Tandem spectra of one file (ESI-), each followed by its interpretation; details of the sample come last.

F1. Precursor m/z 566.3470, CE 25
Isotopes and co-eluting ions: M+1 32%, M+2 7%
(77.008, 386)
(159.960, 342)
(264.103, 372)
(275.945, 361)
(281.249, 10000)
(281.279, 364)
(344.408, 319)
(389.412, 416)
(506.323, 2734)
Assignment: Fragments are those of a lysophosphatidylcholine. Mass fits LPC 18:1, C26H52NO7P, as [M+HCOO]-. Double-bond position and branching are not determined. Eluted at 1.7 min.
Annotated peaks: 281.249: C18H33O2-

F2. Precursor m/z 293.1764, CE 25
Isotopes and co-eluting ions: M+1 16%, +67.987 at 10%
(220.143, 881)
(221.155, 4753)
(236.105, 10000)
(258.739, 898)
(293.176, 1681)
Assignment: Likely formula C17H26O4 ([M-H]-, ion C17H25O4-). Eluted at 3.4 min.
Annotated peaks: 293.176: precursor; 236.105: C13H16O4-•; 221.155: C14H21O2- (C3H4O2 lost)
Structure candidates for C17H26O4 [M-H]-, most likely first: CC(C)(C)C1=CC(O)(CCC(=O)O)C=C(C(C)(C)C)C1=O (0.37); CCOC(=O)C1=CC(O)(C(C)(C)C)C(=O)C(C(C)(C)C)=C1 (0.04); (3,5-ditert-butyl-4-hydroxyphenyl) 3-hydroxypropanoate, CC(C)(C)c1cc(OC(=O)CCO)cc(C(C)(C)C)c1O (0.04); other (0.55)

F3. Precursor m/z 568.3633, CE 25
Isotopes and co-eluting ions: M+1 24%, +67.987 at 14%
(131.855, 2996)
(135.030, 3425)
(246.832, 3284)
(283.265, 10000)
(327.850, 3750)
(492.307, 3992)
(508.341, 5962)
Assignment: Lipid: LPC 18:0 (C26H54NO7P, [M+HCOO]-). Eluted at 2.3 min.
Annotated peaks: 508.341: C25H51NO7P- (C2H4O2 lost); 283.265: C18H35O2-; 135.030: C4H7O5-

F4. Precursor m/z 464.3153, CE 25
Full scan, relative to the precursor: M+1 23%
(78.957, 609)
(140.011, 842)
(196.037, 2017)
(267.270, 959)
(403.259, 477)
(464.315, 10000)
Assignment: Composition C23H47NO6P-; not identified further. Class: Glycerophospholipids. Eluted at 3.0 min.
Annotated peaks: 464.315: precursor; 267.270: C18H35O- (C5H12NO5P lost); 196.037: C5H11NO5P-; 140.011: C2H7NO4P-

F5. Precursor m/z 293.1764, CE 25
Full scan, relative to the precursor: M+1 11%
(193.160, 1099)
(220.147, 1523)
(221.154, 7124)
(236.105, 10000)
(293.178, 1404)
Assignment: Likely formula C17H26O4 ([M-H]-, ion C17H25O4-). Eluted at 4.4 min.
Annotated peaks: 293.178: precursor; 236.105: C13H16O4-•; 221.154: C14H21O2- (C3H4O2 lost); 220.147: C14H20O2-•; 193.160: C13H21O- (C4H4O3 lost)
Structure candidates for C17H26O4 [M-H]-, most likely first: CC(C)(C)C1=CC(O)(CCC(=O)O)C=C(C(C)(C)C)C1=O (0.37); CCOC(=O)C1=CC(O)(C(C)(C)C)C(=O)C(C(C)(C)C)=C1 (0.04); (3,5-ditert-butyl-4-hydroxyphenyl) 3-hydroxypropanoate, CC(C)(C)c1cc(OC(=O)CCO)cc(C(C)(C)C)c1O (0.04); other (0.55)

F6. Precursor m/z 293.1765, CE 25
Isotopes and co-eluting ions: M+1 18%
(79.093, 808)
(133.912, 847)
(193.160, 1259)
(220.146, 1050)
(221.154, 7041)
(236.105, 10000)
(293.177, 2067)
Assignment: Likely formula C17H26O4 ([M-H]-, ion C17H25O4-). Eluted at 2.7 min.
Annotated peaks: 293.177: precursor; 236.105: C13H16O4-•; 221.154: C14H21O2- (C3H4O2 lost); 220.146: C14H20O2-•; 193.160: C13H21O- (C4H4O3 lost)
Structure candidates for C17H26O4 [M-H]-, most likely first: CC(C)(C)C1=CC(O)(CCC(=O)O)C=C(C(C)(C)C)C1=O (0.36); CCOC(=O)C1=CC(O)(C(C)(C)C)C(=O)C(C(C)(C)C)=C1 (0.04); (3,5-ditert-butyl-4-hydroxyphenyl) 3-hydroxypropanoate, CC(C)(C)c1cc(OC(=O)CCO)cc(C(C)(C)C)c1O (0.04); other (0.56)

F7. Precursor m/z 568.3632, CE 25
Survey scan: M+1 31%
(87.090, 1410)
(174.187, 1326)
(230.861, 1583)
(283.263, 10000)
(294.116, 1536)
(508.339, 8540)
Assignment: Lipid: LPC 18:0 (C26H54NO7P, [M+HCOO]-). Eluted at 2.4 min.
Annotated peaks: 508.339: C25H51NO7P- (C2H4O2 lost); 174.187: C10H24NO-

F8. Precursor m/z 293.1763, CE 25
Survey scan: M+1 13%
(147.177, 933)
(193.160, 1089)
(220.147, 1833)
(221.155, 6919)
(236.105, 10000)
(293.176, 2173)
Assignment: Composition C17H25O4-; not identified further. Eluted at 3.6 min.
Annotated peaks: 293.176: precursor; 236.105: C13H16O4-•; 221.155: C14H21O2- (C3H4O2 lost); 220.147: C14H20O2-•; 193.160: C13H21O- (C4H4O3 lost)

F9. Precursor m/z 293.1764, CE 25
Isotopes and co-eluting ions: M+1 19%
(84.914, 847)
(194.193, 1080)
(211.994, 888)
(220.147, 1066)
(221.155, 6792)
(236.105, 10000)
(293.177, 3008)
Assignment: Likely formula C17H26O4 ([M-H]-, ion C17H25O4-). Eluted at 3.2 min.
Annotated peaks: 293.177: precursor; 236.105: C13H16O4-•; 221.155: C14H21O2- (C3H4O2 lost); 220.147: C14H20O2-•
Structure candidates for C17H26O4 [M-H]-, most likely first: CC(C)(C)C1=CC(O)(CCC(=O)O)C=C(C(C)(C)C)C1=O (0.36); CCOC(=O)C1=CC(O)(C(C)(C)C)C(=O)C(C(C)(C)C)=C1 (0.04); (3,5-ditert-butyl-4-hydroxyphenyl) 3-hydroxypropanoate, CC(C)(C)c1cc(OC(=O)CCO)cc(C(C)(C)C)c1O (0.04); other (0.56)

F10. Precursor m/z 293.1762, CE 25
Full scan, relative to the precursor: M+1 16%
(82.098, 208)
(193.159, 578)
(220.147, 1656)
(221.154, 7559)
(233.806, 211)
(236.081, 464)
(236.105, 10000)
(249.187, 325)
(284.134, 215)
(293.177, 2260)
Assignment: Likely formula C17H26O4 ([M-H]-, ion C17H25O4-). Eluted at 4.2 min.
Annotated peaks: 293.177: precursor; 236.105: C13H16O4-•; 221.154: C14H21O2- (C3H4O2 lost); 220.147: C14H20O2-•; 193.159: C13H21O- (C4H4O3 lost)
Structure candidates for C17H26O4 [M-H]-, most likely first: CC(C)(C)C1=CC(O)(CCC(=O)O)C=C(C(C)(C)C)C1=O (0.37); CCOC(=O)C1=CC(O)(C(C)(C)C)C(=O)C(C(C)(C)C)=C1 (0.04); (3,5-ditert-butyl-4-hydroxyphenyl) 3-hydroxypropanoate, CC(C)(C)c1cc(OC(=O)CCO)cc(C(C)(C)C)c1O (0.04); other (0.55)

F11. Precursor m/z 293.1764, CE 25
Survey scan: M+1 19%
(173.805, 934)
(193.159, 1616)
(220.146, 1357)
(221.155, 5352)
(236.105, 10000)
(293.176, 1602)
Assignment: Likely formula C17H26O4 ([M-H]-, ion C17H25O4-). Eluted at 1.7 min.
Annotated peaks: 293.176: precursor; 236.105: C13H16O4-•; 221.155: C14H21O2- (C3H4O2 lost); 220.146: C14H20O2-•; 193.159: C13H21O- (C4H4O3 lost)
Structure candidates for C17H26O4 [M-H]-, most likely first: CC(C)(C)C1=CC(O)(CCC(=O)O)C=C(C(C)(C)C)C1=O (0.05); CCOC(=O)C1=CC(O)(C(C)(C)C)C(=O)C(C(C)(C)C)=C1 (0.04); CCOC(=O)c1cc(O)c(C(C)(C)C)c(C(C)(C)C)c1O (in silico) (0.04); other (0.87)

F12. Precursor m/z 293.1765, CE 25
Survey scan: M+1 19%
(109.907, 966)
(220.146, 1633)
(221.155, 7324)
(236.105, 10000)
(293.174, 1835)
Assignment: Likely formula C17H26O4 ([M-H]-, ion C17H25O4-). Eluted at 2.2 min.
Annotated peaks: 293.174: precursor; 236.105: C13H16O4-•; 221.155: C14H21O2- (C3H4O2 lost); 220.146: C14H20O2-•
Structure candidates for C17H26O4 [M-H]-, most likely first: CC(C)(C)C1=CC(O)(CCC(=O)O)C=C(C(C)(C)C)C1=O (0.37); CCOC(=O)C1=CC(O)(C(C)(C)C)C(=O)C(C(C)(C)C)=C1 (0.04); (3,5-ditert-butyl-4-hydroxyphenyl) 3-hydroxypropanoate, CC(C)(C)c1cc(OC(=O)CCO)cc(C(C)(C)C)c1O (0.04); other (0.55)

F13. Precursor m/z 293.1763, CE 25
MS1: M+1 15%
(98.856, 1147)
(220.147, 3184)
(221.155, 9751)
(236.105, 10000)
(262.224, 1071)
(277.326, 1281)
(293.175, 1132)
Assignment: Likely formula C17H26O4 ([M-H]-, ion C17H25O4-). Eluted at 1.6 min.
Annotated peaks: 293.175: precursor; 236.105: C13H16O4-•; 221.155: C14H21O2- (C3H4O2 lost); 220.147: C14H20O2-•
Structure candidates for C17H26O4 [M-H]-, most likely first: CC(C)(C)C1=CC(O)(CCC(=O)O)C=C(C(C)(C)C)C1=O (0.36); CCOC(=O)C1=CC(O)(C(C)(C)C)C(=O)C(C(C)(C)C)=C1 (0.04); (3,5-ditert-butyl-4-hydroxyphenyl) 3-hydroxypropanoate, CC(C)(C)c1cc(OC(=O)CCO)cc(C(C)(C)C)c1O (0.04); other (0.56)

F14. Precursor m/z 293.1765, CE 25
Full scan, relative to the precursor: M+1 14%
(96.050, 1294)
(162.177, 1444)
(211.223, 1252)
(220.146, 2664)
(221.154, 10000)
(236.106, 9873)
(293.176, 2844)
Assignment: Likely formula C17H26O4 ([M-H]-, ion C17H25O4-). Eluted at 2.5 min.
Annotated peaks: 293.176: precursor; 236.106: C13H16O4-•; 221.154: C14H21O2- (C3H4O2 lost); 220.146: C14H20O2-•
Structure candidates for C17H26O4 [M-H]-, most likely first: CC(C)(C)C1=CC(O)(CCC(=O)O)C=C(C(C)(C)C)C1=O (0.36); CCOC(=O)C1=CC(O)(C(C)(C)C)C(=O)C(C(C)(C)C)=C1 (0.04); (3,5-ditert-butyl-4-hydroxyphenyl) 3-hydroxypropanoate, CC(C)(C)c1cc(OC(=O)CCO)cc(C(C)(C)C)c1O (0.04); other (0.56)

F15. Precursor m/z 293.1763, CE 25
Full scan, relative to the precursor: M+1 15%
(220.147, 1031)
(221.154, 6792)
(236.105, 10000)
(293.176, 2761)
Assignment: Likely formula C17H26O4 ([M-H]-, ion C17H25O4-). Eluted at 4.3 min.
Annotated peaks: 293.176: precursor; 236.105: C13H16O4-•; 221.154: C14H21O2- (C3H4O2 lost); 220.147: C14H20O2-•
Structure candidates for C17H26O4 [M-H]-, most likely first: CC(C)(C)C1=CC(O)(CCC(=O)O)C=C(C(C)(C)C)C1=O (0.37); CCOC(=O)C1=CC(O)(C(C)(C)C)C(=O)C(C(C)(C)C)=C1 (0.04); (3,5-ditert-butyl-4-hydroxyphenyl) 3-hydroxypropanoate, CC(C)(C)c1cc(OC(=O)CCO)cc(C(C)(C)C)c1O (0.04); other (0.55)

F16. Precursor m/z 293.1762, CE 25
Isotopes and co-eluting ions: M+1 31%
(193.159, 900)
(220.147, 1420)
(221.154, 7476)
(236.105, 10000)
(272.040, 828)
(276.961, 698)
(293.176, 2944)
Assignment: Composition C17H25O4-; not identified further. Eluted at 1.2 min.
Annotated peaks: 293.176: precursor; 236.105: C13H16O4-•; 221.154: C14H21O2- (C3H4O2 lost); 220.147: C14H20O2-•; 193.159: C13H21O- (C4H4O3 lost)

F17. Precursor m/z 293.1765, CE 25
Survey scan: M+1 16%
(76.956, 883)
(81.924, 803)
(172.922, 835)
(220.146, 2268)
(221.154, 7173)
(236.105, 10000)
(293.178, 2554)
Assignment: Likely formula C17H26O4 ([M-H]-, ion C17H25O4-). Eluted at 3.0 min.
Annotated peaks: 293.178: precursor; 236.105: C13H16O4-•; 221.154: C14H21O2- (C3H4O2 lost); 220.146: C14H20O2-•
Structure candidates for C17H26O4 [M-H]-, most likely first: CC(C)(C)C1=CC(O)(CCC(=O)O)C=C(C(C)(C)C)C1=O (0.36); CCOC(=O)C1=CC(O)(C(C)(C)C)C(=O)C(C(C)(C)C)=C1 (0.04); (3,5-ditert-butyl-4-hydroxyphenyl) 3-hydroxypropanoate, CC(C)(C)c1cc(OC(=O)CCO)cc(C(C)(C)C)c1O (0.04); other (0.56)

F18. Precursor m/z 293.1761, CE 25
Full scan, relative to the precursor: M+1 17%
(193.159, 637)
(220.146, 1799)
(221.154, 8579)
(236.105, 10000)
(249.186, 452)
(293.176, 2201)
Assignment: Composition C17H25O4-; not identified further. Eluted at 3.9 min.
Annotated peaks: 293.176: precursor; 249.186: C16H25O2- (CO2 lost); 236.105: C13H16O4-•; 221.154: C14H21O2- (C3H4O2 lost); 220.146: C14H20O2-•; 193.159: C13H21O- (C4H4O3 lost)

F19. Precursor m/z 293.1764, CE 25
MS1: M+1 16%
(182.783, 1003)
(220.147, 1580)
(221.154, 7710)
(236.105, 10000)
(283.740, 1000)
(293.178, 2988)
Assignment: Likely formula C17H26O4 ([M-H]-, ion C17H25O4-). Eluted at 3.8 min.
Annotated peaks: 293.178: precursor; 236.105: C13H16O4-•; 221.154: C14H21O2- (C3H4O2 lost); 220.147: C14H20O2-•
Structure candidates for C17H26O4 [M-H]-, most likely first: CC(C)(C)C1=CC(O)(CCC(=O)O)C=C(C(C)(C)C)C1=O (0.37); CCOC(=O)C1=CC(O)(C(C)(C)C)C(=O)C(C(C)(C)C)=C1 (0.04); (3,5-ditert-butyl-4-hydroxyphenyl) 3-hydroxypropanoate, CC(C)(C)c1cc(OC(=O)CCO)cc(C(C)(C)C)c1O (0.04); other (0.55)

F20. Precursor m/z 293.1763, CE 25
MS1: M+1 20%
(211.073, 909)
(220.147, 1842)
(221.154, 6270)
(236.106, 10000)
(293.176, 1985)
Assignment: Likely formula C17H26O4 ([M-H]-, ion C17H25O4-). Eluted at 2.1 min.
Annotated peaks: 293.176: precursor; 236.106: C13H16O4-•; 221.154: C14H21O2- (C3H4O2 lost); 220.147: C14H20O2-•
Structure candidates for C17H26O4 [M-H]-, most likely first: CC(C)(C)C1=CC(O)(CCC(=O)O)C=C(C(C)(C)C)C1=O (0.37); CCOC(=O)C1=CC(O)(C(C)(C)C)C(=O)C(C(C)(C)C)=C1 (0.04); (3,5-ditert-butyl-4-hydroxyphenyl) 3-hydroxypropanoate, CC(C)(C)c1cc(OC(=O)CCO)cc(C(C)(C)C)c1O (0.04); other (0.55)

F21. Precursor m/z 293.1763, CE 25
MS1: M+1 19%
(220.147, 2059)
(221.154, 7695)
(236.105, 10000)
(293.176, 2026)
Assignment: Likely formula C17H26O4 ([M-H]-, ion C17H25O4-). Eluted at 2.6 min.
Annotated peaks: 293.176: precursor; 236.105: C13H16O4-•; 221.154: C14H21O2- (C3H4O2 lost); 220.147: C14H20O2-•
Structure candidates for C17H26O4 [M-H]-, most likely first: CC(C)(C)C1=CC(O)(CCC(=O)O)C=C(C(C)(C)C)C1=O (0.37); CCOC(=O)C1=CC(O)(C(C)(C)C)C(=O)C(C(C)(C)C)=C1 (0.04); (3,5-ditert-butyl-4-hydroxyphenyl) 3-hydroxypropanoate, CC(C)(C)c1cc(OC(=O)CCO)cc(C(C)(C)C)c1O (0.04); other (0.55)

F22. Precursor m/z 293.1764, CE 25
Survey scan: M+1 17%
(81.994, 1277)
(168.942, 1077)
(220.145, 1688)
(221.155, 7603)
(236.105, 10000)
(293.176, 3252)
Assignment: Likely formula C17H26O4 ([M-H]-, ion C17H25O4-). Eluted at 3.3 min.
Annotated peaks: 293.176: precursor; 236.105: C13H16O4-•; 221.155: C14H21O2- (C3H4O2 lost)
Structure candidates for C17H26O4 [M-H]-, most likely first: CC(C)(C)C1=CC(O)(CCC(=O)O)C=C(C(C)(C)C)C1=O (0.36); CCOC(=O)C1=CC(O)(C(C)(C)C)C(=O)C(C(C)(C)C)=C1 (0.04); (3,5-ditert-butyl-4-hydroxyphenyl) 3-hydroxypropanoate, CC(C)(C)c1cc(OC(=O)CCO)cc(C(C)(C)C)c1O (0.04); other (0.56)

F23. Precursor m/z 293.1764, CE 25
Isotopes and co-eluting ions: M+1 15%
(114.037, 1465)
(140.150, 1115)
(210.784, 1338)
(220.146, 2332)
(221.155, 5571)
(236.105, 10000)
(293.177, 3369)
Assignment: Likely formula C17H26O4 ([M-H]-, ion C17H25O4-). Eluted at 1.4 min.
Annotated peaks: 293.177: precursor; 236.105: C13H16O4-•; 221.155: C14H21O2- (C3H4O2 lost); 220.146: C14H20O2-•
Structure candidates for C17H26O4 [M-H]-, most likely first: CC(C)(C)C1=CC(O)(CCC(=O)O)C=C(C(C)(C)C)C1=O (0.36); CCOC(=O)C1=CC(O)(C(C)(C)C)C(=O)C(C(C)(C)C)=C1 (0.04); (3,5-ditert-butyl-4-hydroxyphenyl) 3-hydroxypropanoate, CC(C)(C)c1cc(OC(=O)CCO)cc(C(C)(C)C)c1O (0.04); other (0.56)

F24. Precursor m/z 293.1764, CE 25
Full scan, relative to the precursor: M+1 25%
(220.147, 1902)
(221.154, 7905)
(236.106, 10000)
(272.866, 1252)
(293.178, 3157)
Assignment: Likely formula C17H26O4 ([M-H]-, ion C17H25O4-). Eluted at 3.1 min.
Annotated peaks: 293.178: precursor; 236.106: C13H16O4-•; 221.154: C14H21O2- (C3H4O2 lost); 220.147: C14H20O2-•
Structure candidates for C17H26O4 [M-H]-, most likely first: CC(C)(C)C1=CC(O)(CCC(=O)O)C=C(C(C)(C)C)C1=O (0.37); CCOC(=O)C1=CC(O)(C(C)(C)C)C(=O)C(C(C)(C)C)=C1 (0.04); (3,5-ditert-butyl-4-hydroxyphenyl) 3-hydroxypropanoate, CC(C)(C)c1cc(OC(=O)CCO)cc(C(C)(C)C)c1O (0.04); other (0.55)

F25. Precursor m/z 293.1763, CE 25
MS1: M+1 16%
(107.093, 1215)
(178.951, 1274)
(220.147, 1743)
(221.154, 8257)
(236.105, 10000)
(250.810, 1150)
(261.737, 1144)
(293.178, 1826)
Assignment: Likely formula C17H26O4 ([M-H]-, ion C17H25O4-). Eluted at 4.5 min.
Annotated peaks: 293.178: precursor; 236.105: C13H16O4-•; 221.154: C14H21O2- (C3H4O2 lost); 220.147: C14H20O2-•
Structure candidates for C17H26O4 [M-H]-, most likely first: CC(C)(C)C1=CC(O)(CCC(=O)O)C=C(C(C)(C)C)C1=O (0.36); CCOC(=O)C1=CC(O)(C(C)(C)C)C(=O)C(C(C)(C)C)=C1 (0.04); (3,5-ditert-butyl-4-hydroxyphenyl) 3-hydroxypropanoate, CC(C)(C)c1cc(OC(=O)CCO)cc(C(C)(C)C)c1O (0.04); other (0.56)

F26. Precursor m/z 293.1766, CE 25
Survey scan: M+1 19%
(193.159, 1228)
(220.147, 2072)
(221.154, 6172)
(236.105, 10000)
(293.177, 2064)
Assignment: Likely formula C17H26O4 ([M-H]-, ion C17H25O4-). Eluted at 2.4 min.
Annotated peaks: 293.177: precursor; 236.105: C13H16O4-•; 221.154: C14H21O2- (C3H4O2 lost); 220.147: C14H20O2-•; 193.159: C13H21O- (C4H4O3 lost)
Structure candidates for C17H26O4 [M-H]-, most likely first: CC(C)(C)C1=CC(O)(CCC(=O)O)C=C(C(C)(C)C)C1=O (0.37); CCOC(=O)C1=CC(O)(C(C)(C)C)C(=O)C(C(C)(C)C)=C1 (0.04); (3,5-ditert-butyl-4-hydroxyphenyl) 3-hydroxypropanoate, CC(C)(C)c1cc(OC(=O)CCO)cc(C(C)(C)C)c1O (0.04); other (0.55)

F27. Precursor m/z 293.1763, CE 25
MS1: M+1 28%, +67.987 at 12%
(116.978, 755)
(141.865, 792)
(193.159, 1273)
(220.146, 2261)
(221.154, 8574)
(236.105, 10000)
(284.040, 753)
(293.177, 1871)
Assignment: Likely formula C17H26O4 ([M-H]-, ion C17H25O4-). Eluted at 2.0 min.
Annotated peaks: 293.177: precursor; 236.105: C13H16O4-•; 221.154: C14H21O2- (C3H4O2 lost); 220.146: C14H20O2-•; 193.159: C13H21O- (C4H4O3 lost)
Structure candidates for C17H26O4 [M-H]-, most likely first: CC(C)(C)C1=CC(O)(CCC(=O)O)C=C(C(C)(C)C)C1=O (0.36); CCOC(=O)C1=CC(O)(C(C)(C)C)C(=O)C(C(C)(C)C)=C1 (0.04); (3,5-ditert-butyl-4-hydroxyphenyl) 3-hydroxypropanoate, CC(C)(C)c1cc(OC(=O)CCO)cc(C(C)(C)C)c1O (0.04); other (0.56)

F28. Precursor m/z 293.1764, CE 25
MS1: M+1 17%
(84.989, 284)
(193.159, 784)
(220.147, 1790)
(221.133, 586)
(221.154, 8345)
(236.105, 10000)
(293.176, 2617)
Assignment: Likely formula C17H26O4 ([M-H]-, ion C17H25O4-). Eluted at 2.8 min.
Annotated peaks: 293.176: precursor; 236.105: C13H16O4-•; 221.154: C14H21O2- (C3H4O2 lost); 221.133: C17H17- (H8O4 lost); 220.147: C14H20O2-•; 193.159: C13H21O- (C4H4O3 lost)
Structure candidates for C17H26O4 [M-H]-, most likely first: CC(C)(C)C1=CC(O)(CCC(=O)O)C=C(C(C)(C)C)C1=O (0.37); CCOC(=O)C1=CC(O)(C(C)(C)C)C(=O)C(C(C)(C)C)=C1 (0.04); (3,5-ditert-butyl-4-hydroxyphenyl) 3-hydroxypropanoate, CC(C)(C)c1cc(OC(=O)CCO)cc(C(C)(C)C)c1O (0.04); other (0.55)

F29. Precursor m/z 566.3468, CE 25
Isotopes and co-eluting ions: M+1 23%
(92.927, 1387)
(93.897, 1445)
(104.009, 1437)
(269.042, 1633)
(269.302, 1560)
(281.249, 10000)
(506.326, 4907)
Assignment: Lipid: LPC 18:1 (C26H52NO7P, [M+HCOO]-). Eluted at 2.0 min.
Annotated peaks: 506.326: C25H49NO7P- (C2H4O2 lost); 281.249: C18H33O2-

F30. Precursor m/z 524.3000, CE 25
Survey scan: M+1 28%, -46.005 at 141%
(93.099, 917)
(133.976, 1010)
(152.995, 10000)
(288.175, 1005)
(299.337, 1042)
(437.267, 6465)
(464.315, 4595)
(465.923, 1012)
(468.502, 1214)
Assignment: Composition C24H47NO9P-; not identified further. Class: Glycerophospholipids. Eluted at 2.0 min.
Annotated peaks: 437.267: C21H42O7P- (C3H5NO2 lost); 288.175: C21H22N-; 152.995: C3H6O5P-

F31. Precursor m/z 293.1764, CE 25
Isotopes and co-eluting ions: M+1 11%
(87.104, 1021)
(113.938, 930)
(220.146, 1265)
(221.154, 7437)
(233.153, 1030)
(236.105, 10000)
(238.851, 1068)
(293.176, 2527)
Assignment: Composition C17H25O4-; not identified further. Eluted at 4.6 min.
Annotated peaks: 293.176: precursor; 236.105: C13H16O4-•; 221.154: C14H21O2- (C3H4O2 lost)

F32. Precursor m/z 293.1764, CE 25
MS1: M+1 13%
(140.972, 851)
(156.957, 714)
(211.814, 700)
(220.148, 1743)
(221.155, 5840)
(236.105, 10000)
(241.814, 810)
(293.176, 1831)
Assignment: Likely formula C17H26O4 ([M-H]-, ion C17H25O4-). Eluted at 4.8 min.
Annotated peaks: 293.176: precursor; 236.105: C13H16O4-•; 221.155: C14H21O2- (C3H4O2 lost)
Structure candidates for C17H26O4 [M-H]-, most likely first: CC(C)(C)C1=CC(O)(CCC(=O)O)C=C(C(C)(C)C)C1=O (0.36); CCOC(=O)C1=CC(O)(C(C)(C)C)C(=O)C(C(C)(C)C)=C1 (0.04); (3,5-ditert-butyl-4-hydroxyphenyl) 3-hydroxypropanoate, CC(C)(C)c1cc(OC(=O)CCO)cc(C(C)(C)C)c1O (0.04); other (0.56)

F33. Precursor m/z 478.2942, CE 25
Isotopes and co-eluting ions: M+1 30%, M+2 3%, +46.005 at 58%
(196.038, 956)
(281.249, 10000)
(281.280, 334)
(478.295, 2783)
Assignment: Level 3: LPE 18:1 | C23H46NO7P | [M-H]-. Eluted at 2.0 min.
Annotated peaks: 478.295: precursor; 281.249: C18H33O2- (C5H12NO5P lost); 196.038: C5H11NO5P-

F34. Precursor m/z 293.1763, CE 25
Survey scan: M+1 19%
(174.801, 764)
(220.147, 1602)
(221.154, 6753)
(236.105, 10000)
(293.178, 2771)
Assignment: Likely formula C17H26O4 ([M-H]-, ion C17H25O4-). Eluted at 4.7 min.
Annotated peaks: 293.178: precursor; 236.105: C13H16O4-•; 221.154: C14H21O2- (C3H4O2 lost); 220.147: C14H20O2-•
Structure candidates for C17H26O4 [M-H]-, most likely first: CC(C)(C)C1=CC(O)(CCC(=O)O)C=C(C(C)(C)C)C1=O (0.37); CCOC(=O)C1=CC(O)(C(C)(C)C)C(=O)C(C(C)(C)C)=C1 (0.04); (3,5-ditert-butyl-4-hydroxyphenyl) 3-hydroxypropanoate, CC(C)(C)c1cc(OC(=O)CCO)cc(C(C)(C)C)c1O (0.04); other (0.55)

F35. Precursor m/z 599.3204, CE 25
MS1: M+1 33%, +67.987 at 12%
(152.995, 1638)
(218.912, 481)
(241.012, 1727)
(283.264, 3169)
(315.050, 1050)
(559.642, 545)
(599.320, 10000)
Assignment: Fragments are those of a lysophosphatidylinositol. Mass fits LPI 18:0, C27H53O12P, as [M-H]-. Eluted at 2.0 min.
Annotated peaks: 599.320: precursor; 283.264: C18H35O2-; 241.012: C6H10O8P-; 152.995: C3H6O5P-

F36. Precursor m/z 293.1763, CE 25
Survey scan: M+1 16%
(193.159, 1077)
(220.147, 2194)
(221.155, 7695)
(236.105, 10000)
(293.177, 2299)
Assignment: Likely formula C17H26O4 ([M-H]-, ion C17H25O4-). Eluted at 4.0 min.
Annotated peaks: 293.177: precursor; 236.105: C13H16O4-•; 221.155: C14H21O2- (C3H4O2 lost); 220.147: C14H20O2-•; 193.159: C13H21O- (C4H4O3 lost)
Structure candidates for C17H26O4 [M-H]-, most likely first: CC(C)(C)C1=CC(O)(CCC(=O)O)C=C(C(C)(C)C)C1=O (0.37); CCOC(=O)C1=CC(O)(C(C)(C)C)C(=O)C(C(C)(C)C)=C1 (0.04); (3,5-ditert-butyl-4-hydroxyphenyl) 3-hydroxypropanoate, CC(C)(C)c1cc(OC(=O)CCO)cc(C(C)(C)C)c1O (0.04); other (0.55)

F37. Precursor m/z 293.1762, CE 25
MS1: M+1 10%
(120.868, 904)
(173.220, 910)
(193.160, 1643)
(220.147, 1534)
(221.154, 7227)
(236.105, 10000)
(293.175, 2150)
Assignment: Composition C17H25O4-; not identified further. Eluted at 1.8 min.
Annotated peaks: 293.175: precursor; 236.105: C13H16O4-•; 221.154: C14H21O2- (C3H4O2 lost); 220.147: C14H20O2-•; 193.160: C13H21O- (C4H4O3 lost)

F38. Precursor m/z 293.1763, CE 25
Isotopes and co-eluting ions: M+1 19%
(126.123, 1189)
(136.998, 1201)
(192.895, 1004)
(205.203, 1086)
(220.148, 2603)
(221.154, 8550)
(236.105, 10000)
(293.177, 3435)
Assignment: Likely formula C17H26O4 ([M-H]-, ion C17H25O4-). Eluted at 3.7 min.
Annotated peaks: 293.177: precursor; 236.105: C13H16O4-•; 221.154: C14H21O2- (C3H4O2 lost); 220.148: C14H20O2-•
Structure candidates for C17H26O4 [M-H]-, most likely first: CC(C)(C)C1=CC(O)(CCC(=O)O)C=C(C(C)(C)C)C1=O (0.36); CCOC(=O)C1=CC(O)(C(C)(C)C)C(=O)C(C(C)(C)C)=C1 (0.04); (3,5-ditert-butyl-4-hydroxyphenyl) 3-hydroxypropanoate, CC(C)(C)c1cc(OC(=O)CCO)cc(C(C)(C)C)c1O (0.04); other (0.56)

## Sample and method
Instrument: Thermo Q Exactive Orbitrap
Study design: Targeted lipidomics of RCC4 clear cell renal carcinoma cells comparing STBD1 knockdown with control shRNA cells. The study asks how STBD1 affects lipid composition and lipid droplet metabolism. Runs were acquired in positive and negative ion mode, with pooled QC runs.
Run details: run type: pooled QC; method: negative ion mode; chromatography: Reversed phase; ACQUITY UPLC CSH C18 (150 x 2.1mm,1.7um); material: Renal cancer cells (RCC4)
Title: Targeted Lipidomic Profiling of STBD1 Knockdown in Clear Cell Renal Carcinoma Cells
